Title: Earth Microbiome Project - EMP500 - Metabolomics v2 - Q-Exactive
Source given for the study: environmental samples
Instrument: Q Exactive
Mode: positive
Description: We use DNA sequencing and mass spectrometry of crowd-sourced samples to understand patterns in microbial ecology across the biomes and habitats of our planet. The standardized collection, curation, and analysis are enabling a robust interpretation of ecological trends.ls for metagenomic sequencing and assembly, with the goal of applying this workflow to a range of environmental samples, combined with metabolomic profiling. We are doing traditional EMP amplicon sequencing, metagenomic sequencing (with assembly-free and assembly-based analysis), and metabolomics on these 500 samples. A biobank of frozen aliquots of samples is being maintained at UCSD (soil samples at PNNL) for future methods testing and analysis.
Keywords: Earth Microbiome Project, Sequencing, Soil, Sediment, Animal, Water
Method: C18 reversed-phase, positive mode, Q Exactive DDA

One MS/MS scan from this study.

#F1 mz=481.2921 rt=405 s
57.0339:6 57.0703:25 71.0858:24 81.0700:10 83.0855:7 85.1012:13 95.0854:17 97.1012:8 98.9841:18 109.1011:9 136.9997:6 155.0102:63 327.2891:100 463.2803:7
The ion is C28H42NaO5+. Another ion of the same compound would help confirm this.
Annotated peaks: 57.0339: C3H5O+ | 57.0703: C4H9+ | 71.0858: C5H11+ | 81.0700: C6H9+ | 83.0855: C6H11+ | 85.1012: C6H13+ | 95.0854: C7H11+ | 97.1012: C7H13+ | 109.1011: C8H13+ | 327.2891: C20H39O3+ (loss of C8H3NaO2) | 463.2803: C28H40NaO4+ (loss of H2O)
